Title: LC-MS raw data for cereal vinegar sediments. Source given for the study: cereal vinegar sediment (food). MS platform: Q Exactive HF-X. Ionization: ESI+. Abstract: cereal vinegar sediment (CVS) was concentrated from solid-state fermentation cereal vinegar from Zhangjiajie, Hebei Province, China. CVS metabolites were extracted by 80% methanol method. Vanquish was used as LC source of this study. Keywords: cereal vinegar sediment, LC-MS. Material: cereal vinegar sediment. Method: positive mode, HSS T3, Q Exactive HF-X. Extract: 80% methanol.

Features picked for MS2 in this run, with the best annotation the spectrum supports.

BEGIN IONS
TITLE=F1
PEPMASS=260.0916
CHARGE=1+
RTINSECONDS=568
68.050 5 C4H6N+
70.066 5 C4H8N+
86.097 5
123.045 4 C7H7O2+
135.092 7
136.076 5 C8H10NO+
147.045 5 C9H7O2+
165.055 10 C9H9O3+
176.107 8 C11H14NO+
186.092 14 C12H12NO+
204.103 20 C12H14NO2+
214.087 29 C13H12NO2+
218.119 8
232.097 24 C13H14NO3+
242.045 6
242.082 7 C14H12NO3+
242.129 23
260.092 100 precursor
END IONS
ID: Ion formula C14H14NO4+; adduct and structure open.

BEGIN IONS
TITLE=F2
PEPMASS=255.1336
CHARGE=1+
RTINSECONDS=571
84.045 7 C4H6NO+
86.097 43 C5H12N+
114.092 7 C6H12NO+
135.092 15 C8H11N2+
147.092 7 C9H11N2+
149.108 11 C9H13N2+
156.139 50 C9H18NO+
159.092 7 C10H11N2+
165.103 12 C9H13N2O+
177.103 100 C10H13N2O+
195.114 63 C10H15N2O2+
199.108 5 C9H15N2O3+
213.124 12 C10H17N2O3+
227.070 9
227.140 5 C11H19N2O3+
227.176 13
237.124 71 C12H17N2O3+
255.135 61 precursor
END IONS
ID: Ion formula C12H19N2O4+; adduct and structure open.

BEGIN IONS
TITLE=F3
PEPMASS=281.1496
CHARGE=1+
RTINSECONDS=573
70.066 29 C4H8N+
72.081 5 C4H10N+
97.065 18 C6H9O+
135.092 5 C8H11N2+
154.087 17 C8H12NO2+
156.139 100 C9H18NO+
166.123 33 C10H16NO+
168.066 10 C8H10NO3+
185.130 10 C9H17N2O2+
191.118 4 C11H15N2O+
194.119 8 C11H16NO2+
195.114 7 C10H15N2O2+
221.129 15 C12H17N2O2+
235.114 5
253.156 5 C13H21N2O3+
253.188 6
263.139 4 C14H19N2O3+
281.151 27 precursor
END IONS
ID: Best ion formula, uncertain: C14H21N2O4+.

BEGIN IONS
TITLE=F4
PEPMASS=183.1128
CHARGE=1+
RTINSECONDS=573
123.092 8 C7H11N2+
135.092 12 C8H11N2+
139.087 3 C7H11N2O+
165.103 69 C9H13N2O+
183.113 100 precursor
END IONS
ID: Ion formula C9H15N2O2+; adduct and structure open.

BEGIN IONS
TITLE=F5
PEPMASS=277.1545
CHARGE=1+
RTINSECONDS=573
70.066 5 C4H8N+
86.097 61 C5H12N+
120.081 5 C8H10N+
121.102 5 C9H13+
125.024 5 C6H5O3+
131.119 7 C6H15N2O+
136.076 100 C8H10NO+
164.072 5 C9H10NO2+
218.105 5
231.065 6
231.123 10
232.098 8 C13H14NO3+
232.134 5 C14H18NO2+
233.130 6 C13H17N2O2+
249.160 13 C14H21N2O2+
259.062 8
260.094 5
277.156 33 precursor
END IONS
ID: Ion formula C15H21N2O3+; adduct and structure open. Class: Carboxylic acids and derivatives.

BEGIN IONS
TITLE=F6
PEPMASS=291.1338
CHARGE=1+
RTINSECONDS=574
81.034 15 C5H5O+
81.071 18 C6H9+
108.045 14 C6H6NO+
109.065 15 C7H9O+
135.081 44 C9H11O+
149.096 16 C10H13O+
163.076 25 C10H11O2+
178.087 95 C10H12NO2+
186.055 15 C11H8NO2+
214.087 23 C13H12NO2+
215.118 14 C13H15N2O+
245.130 45 C14H17N2O2+
246.112 26
256.096 16
273.126 18
273.189 29
274.109 16 C15H16NO4+
291.135 100 precursor
END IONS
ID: Ion formula C15H19N2O4+; adduct and structure open.

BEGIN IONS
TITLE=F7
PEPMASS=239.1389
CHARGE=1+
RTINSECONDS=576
69.070 10 C5H9+
86.097 11 C5H12N+
89.061 43
114.091 15 C6H12NO+
126.056 30 C6H8NO2+
133.086 10
136.113 25 C9H14N+
177.102 14
179.119 16 C10H15N2O+
182.118 81 C10H16NO2+
187.085 13
193.135 25 C11H17N2O+
194.118 44 C11H16NO2+
195.113 42 C10H15N2O2+
211.075 12
221.130 12 C12H17N2O2+
222.113 14 C12H16NO3+
239.139 100 precursor
END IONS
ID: Ion formula C12H19N2O3+; adduct and structure open.

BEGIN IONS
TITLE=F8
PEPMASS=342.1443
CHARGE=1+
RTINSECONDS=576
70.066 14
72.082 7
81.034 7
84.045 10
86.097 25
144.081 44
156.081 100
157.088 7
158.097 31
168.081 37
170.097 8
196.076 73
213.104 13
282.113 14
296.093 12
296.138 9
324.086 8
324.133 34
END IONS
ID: No confident match or formula.

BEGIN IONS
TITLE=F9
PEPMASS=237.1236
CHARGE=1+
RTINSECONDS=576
109.065 7 C7H9O+
135.044 16 C8H7O2+
147.092 8 C9H11N2+
159.092 18 C10H11N2+
166.051 12 C8H8NO3+
173.071 7 C10H9N2O+
177.055 9 C10H9O3+
177.103 56 C10H13N2O+
182.076 8
192.103 10 C11H14NO2+
195.114 7 C10H15N2O2+
209.094 7 C10H13N2O3+
209.130 12 C11H17N2O2+
219.066 11
219.114 10 C12H15N2O2+
220.098 7 C12H14NO3+
220.135 7
237.124 100 precursor
END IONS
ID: Ion formula C12H17N2O3+; adduct and structure open.

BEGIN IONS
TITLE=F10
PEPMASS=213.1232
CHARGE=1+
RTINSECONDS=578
61.029 2
70.066 3 C4H8N+
72.082 4 C4H10N+
86.097 3 C5H12N+
123.092 2
135.092 24 C8H11N2+
140.144 2
147.092 2
149.108 8 C9H13N2+
151.087 3 C8H11N2O+
159.092 1
165.103 3 C9H13N2O+
168.139 2
177.103 47 C10H13N2O+
185.165 2
195.113 39 C10H15N2O2+
213.124 100 precursor
END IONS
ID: Likely formula C10H16N2O3 ([M+H]+, ion C10H17N2O3+). Class: Diazines.
Chance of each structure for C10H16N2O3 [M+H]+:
8% Cc1cnc(C)c(CC(O)C(O)CO)n1 (in silico)
7% 4-(5,6-dimethylpyrazin-2-yl)butane-1,2,3-triol, Cc1ncc(CC(O)C(O)CO)nc1C
4% Cc1cnc(CC(O)C(O)CO)c(C)n1 (in silico)
81% none of these

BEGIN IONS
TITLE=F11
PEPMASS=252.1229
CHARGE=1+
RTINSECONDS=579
86.061 26 C4H8NO+
86.097 6 C5H12N+
98.097 3
125.060 7 C7H9O2+
164.071 100 C9H10NO2+
165.075 4
169.170 6
192.102 3
196.077 4
210.113 9 C11H16NO3+
211.145 5
234.113 7 C13H16NO3+
END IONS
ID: Ion formula C13H18NO4+; adduct and structure open.

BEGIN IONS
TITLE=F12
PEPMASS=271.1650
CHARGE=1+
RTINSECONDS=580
84.082 8 C5H10N+
86.097 25 C5H12N+
98.097 8 C6H12N+
130.087 100 C6H12NO2+
169.171 33 C10H21N2+
197.165 18 C11H21N2O+
225.161 17 C12H21N2O2+
243.171 3
253.156 7 C13H21N2O3+
271.168 5 precursor
END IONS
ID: Ion formula C13H23N2O4+; adduct and structure open. Class: Carboxylic acids and derivatives.

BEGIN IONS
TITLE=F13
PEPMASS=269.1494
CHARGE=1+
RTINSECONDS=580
69.071 8 C5H9+
84.082 20 C5H10N+
86.097 100 C5H12N+
110.061 68 C6H8NO+
112.076 11 C6H10NO+
138.056 17 C7H8NO2+
152.108 67 C9H14NO+
156.066 18 C7H10NO3+
179.070 10 C10H11O3+
195.149 9 C11H19N2O+
198.113 15 C10H16NO3+
221.165 10
223.145 83 C12H19N2O2+
229.062 28
241.134 27
251.129 14
251.175 18
269.153 47 precursor
END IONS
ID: Likely formula C13H20N2O4 ([M+H]+, ion C13H21N2O4+).

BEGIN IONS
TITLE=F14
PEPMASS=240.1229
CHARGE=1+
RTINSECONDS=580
70.066 3 C4H8N+
80.050 3 C5H6N+
86.097 3 C5H12N+
111.044 2 C6H7O2+
126.056 14 C6H8NO2+
136.113 15 C9H14N+
138.055 4 C7H8NO2+
144.102 4
152.071 4 C8H10NO2+
154.086 3 C8H12NO2+
168.103 4 C9H14NO2+
182.118 46 C10H16NO2+
187.087 2
194.118 25 C11H16NO2+
196.153 12
222.113 5 C12H16NO3+
222.150 2
240.123 100 precursor
END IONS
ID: Likely formula C12H17NO4 ([M+H]+, ion C12H18NO4+).

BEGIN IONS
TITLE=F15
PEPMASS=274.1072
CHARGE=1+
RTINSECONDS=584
86.097 13
122.061 11 C7H8NO+
135.045 9 C8H7O2+
166.050 10 C8H8NO3+
170.096 10 C12H12N+
186.056 9 C11H8NO2+
186.092 14 C12H12NO+
199.076 20 C13H11O2+
216.103 27 C13H14NO2+
228.102 55 C14H14NO2+
229.085 13
232.098 9 C13H14NO3+
233.081 18 C13H13O4+
246.114 11 C14H16NO3+
253.122 13
256.098 34 C15H14NO3+
257.082 9 C15H13O4+
274.108 100 precursor
END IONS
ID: Ion formula C15H16NO4+; adduct and structure open.

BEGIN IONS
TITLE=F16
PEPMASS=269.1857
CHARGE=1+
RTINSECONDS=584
84.082 32 C5H10N+
86.097 82 C5H12N+
110.061 83 C6H8NO+
112.076 19 C6H10NO+
128.108 9 C7H14NO+
138.055 21 C7H8NO2+
142.123 41 C8H16NO+
152.108 22 C9H14NO+
177.103 11
195.113 8 C10H15N2O2+
195.150 9 C11H19N2O+
198.113 18 C10H16NO3+
205.172 8 C13H21N2+
221.166 77 C13H21N2O+
223.145 97 C12H19N2O2+
233.166 24 C14H21N2O+
251.176 100 C14H23N2O2+
269.187 70 precursor
END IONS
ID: Best ion formula, uncertain: C14H25N2O3+. Another ion of the same compound would help confirm this.

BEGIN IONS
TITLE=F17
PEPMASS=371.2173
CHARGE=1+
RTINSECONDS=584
70.066 10 C4H8N+
72.082 53 C4H10N+
81.034 9 C5H5O+
86.097 31 C5H12N+
97.029 9 C5H5O2+
116.071 15 C5H10NO2+
117.074 7
120.081 8 C8H10N+
183.113 7 C9H15N2O2+
194.118 19 C11H16NO2+
212.129 65 C11H18NO3+
227.176 100 C12H23N2O2+
230.139 12 C11H20NO4+
257.057 18
277.192 7 C16H25N2O2+
325.214 22 C17H29N2O4+
335.198 26 C18H27N2O4+
353.151 14
END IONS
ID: Likely formula C18H30N2O6 ([M+H]+, ion C18H31N2O6+).

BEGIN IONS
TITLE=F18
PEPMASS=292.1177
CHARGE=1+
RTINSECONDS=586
81.034 10 C5H5O+
109.029 15 C6H5O2+
119.050 32 C8H7O+
124.040 12 C6H6NO2+
147.044 40 C9H7O2+
158.061 18 C10H8NO+
163.076 17 C10H11O2+
178.087 17 C10H12NO2+
184.074 31 C9H12O4+•
186.055 21
205.050 36 C11H9O4+
214.087 32 C13H12NO2+
218.118 28 C13H16NO2+
233.082 100 C13H13O4+
246.113 29
256.097 25 C15H14NO3+
274.108 25 C15H16NO4+
292.119 40 precursor
END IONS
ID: Ion C15H18NO5+; neutral C15H17NO5, RDBE 8; structure open.

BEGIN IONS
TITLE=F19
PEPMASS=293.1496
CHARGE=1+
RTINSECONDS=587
95.050 4
109.029 17 C6H5O2+
141.139 6 C8H17N2+
152.071 12 C8H10NO2+
169.050 5 C8H9O4+
169.134 12 C9H17N2O+
180.064 3
184.074 30 C9H12O4+•
197.129 8 C10H17N2O2+
205.050 37 C11H9O4+
206.056 4
233.082 100 C13H13O4+
234.085 6
247.143 4
265.156 3
275.202 7
END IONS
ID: Likely formula C15H20N2O4 ([M+H]+, ion C15H21N2O4+).

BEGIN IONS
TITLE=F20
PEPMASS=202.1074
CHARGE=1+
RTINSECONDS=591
57.071 36 C4H9+
72.082 100 C4H10N+
85.066 37 C5H9O+
86.097 68 C5H12N+
94.029 14 C5H4NO+
118.087 99 C5H12NO2+
121.029 57 C7H5O2+
130.008 25
132.102 18 C6H14NO2+
135.044 90 C8H7O2+
148.019 16
156.139 31
160.076 12
161.003 12
174.092 35
184.076 16
184.097 26 C9H14NO3+
202.108 88 precursor
END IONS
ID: Ion formula C9H16NO4+; adduct and structure open. Class: Carboxylic acids and derivatives.

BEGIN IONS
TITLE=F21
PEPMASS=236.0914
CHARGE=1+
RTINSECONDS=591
88.076 29 C4H10NO+
98.061 12 C5H8NO+
121.065 8 C8H9O+
148.076 9 C9H10NO+
151.075 14 C9H11O2+
172.091 8
176.071 10 C10H10NO2+
177.104 18
183.097 11
190.087 38 C11H12NO2+
190.123 11
194.081 18 C10H12NO3+
195.114 11
208.014 10
208.098 13 C11H14NO3+
218.082 18 C12H12NO3+
218.118 12
236.092 100 precursor
END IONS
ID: Ion formula C12H14NO4+; adduct and structure open.

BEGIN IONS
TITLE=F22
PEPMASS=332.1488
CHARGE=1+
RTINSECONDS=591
86.097 55 C5H12N+
120.081 18 C8H10N+
128.107 100 C7H14NO+
132.102 71 C6H14NO2+
137.060 26 C8H9O2+
144.103 34 C7H14NO2+
145.105 22
156.103 56 C8H14NO2+
200.107 54 C13H14NO+
240.103 16 C15H14NO2+
268.099 22 C16H14NO3+
286.109 20 C16H16NO4+
286.146 16
296.128 20
300.124 19 C17H18NO4+
314.103 25
314.142 36
332.152 74 precursor
END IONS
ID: Likely formula C18H21NO5 ([M+H]+, ion C18H22NO5+).

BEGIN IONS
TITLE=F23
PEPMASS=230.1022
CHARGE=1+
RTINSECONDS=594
70.066 27 C4H8N+
72.082 21 C4H10N+
81.034 34 C5H5O+
86.061 52 C4H8NO+
86.097 100 C5H12N+
87.101 40
98.061 49 C5H8NO+
123.044 33 C7H7O2+
152.090 26
184.077 29
194.081 63 C10H12NO3+
194.100 22
202.086 40
202.124 30
203.070 30
212.071 40
212.092 40 C10H14NO4+
212.109 23
END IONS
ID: Ion formula C10H16NO5+; adduct and structure open.

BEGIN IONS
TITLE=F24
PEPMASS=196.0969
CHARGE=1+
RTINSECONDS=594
108.045 100 C6H6NO+
113.964 7
136.076 3
150.092 4 C9H12NO+
178.087 11 C10H12NO2+
196.098 13 precursor
END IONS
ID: Ion formula C10H14NO3+; adduct and structure open.

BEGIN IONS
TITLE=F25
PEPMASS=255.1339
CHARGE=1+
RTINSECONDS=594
81.034 7 C5H5O+
86.097 9 C5H12N+
135.092 13 C8H11N2+
147.092 8 C9H11N2+
149.108 10 C9H13N2+
158.061 6 C10H8NO+
159.092 9 C10H11N2+
165.103 12 C9H13N2O+
177.103 100 C10H13N2O+
195.113 62 C10H15N2O2+
210.093 6
213.124 14 C10H17N2O3+
214.087 9
227.070 16
228.102 10
237.124 78 C12H17N2O3+
238.064 6
255.137 28 precursor
END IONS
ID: Ion formula C12H19N2O4+; adduct and structure open.

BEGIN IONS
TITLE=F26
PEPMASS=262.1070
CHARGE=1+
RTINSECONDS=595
81.034 10 C5H5O+
94.029 100 C5H4NO+
123.045 4
132.081 6 C9H10N+
135.044 16 C8H7O2+
138.055 6 C7H8NO2+
150.055 6 C8H8NO2+
151.076 57 C9H11O2+
160.076 3
174.092 9 C11H12NO+
176.071 11 C10H10NO2+
184.076 15 C12H10NO+
198.091 4 C13H12NO+
202.087 73 C12H12NO2+
216.103 16 C13H14NO2+
226.087 13 C14H12NO2+
244.098 57 C14H14NO3+
262.108 22 precursor
END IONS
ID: Best ion formula, uncertain: C14H16NO4+. Another ion of the same compound would help confirm this.

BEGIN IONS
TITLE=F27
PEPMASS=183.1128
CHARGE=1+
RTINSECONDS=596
98.985 13
113.964 3
123.092 9 C7H11N2+
127.016 10
135.092 11 C8H11N2+
139.087 3 C7H11N2O+
141.959 2
155.047 4
165.103 68 C9H13N2O+
183.113 100 precursor
END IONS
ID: Ion formula C9H15N2O2+; adduct and structure open.

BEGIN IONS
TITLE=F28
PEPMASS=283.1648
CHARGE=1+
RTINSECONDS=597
70.066 11 C4H8N+
72.082 24 C4H10N+
86.097 18 C5H12N+
89.060 12
138.092 35 C8H12NO+
139.087 35 C7H11N2O+
151.087 27 C8H11N2O+
156.139 20 C9H18NO+
157.142 24
158.145 17
184.097 14 C9H14NO3+
192.139 21 C12H18NO+
193.098 23 C10H13N2O2+
211.109 37 C10H15N2O3+
220.134 33 C13H18NO2+
238.145 69 C13H20NO3+
266.139 11 C14H20NO4+
283.165 100 precursor
END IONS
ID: Ion formula C14H23N2O4+; adduct and structure open.

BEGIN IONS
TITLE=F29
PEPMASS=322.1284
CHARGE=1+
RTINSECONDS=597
70.066 24 C4H8N+
81.034 8 C5H5O+
86.097 8 C5H12N+
109.029 5 C6H5O2+
119.050 100 C8H7O+
134.060 8 C8H8NO+
151.040 7 C8H7O3+
165.055 8 C9H9O3+
188.108 6 C12H14NO+
192.066 5 C10H10NO3+
197.129 5
208.061 31 C10H10NO4+
239.139 5
248.129 8 C14H18NO3+
276.124 13 C15H18NO4+
276.160 5
304.120 8 C16H18NO5+
304.155 6
END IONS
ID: Likely formula C16H19NO6 ([M+H]+, ion C16H20NO6+).
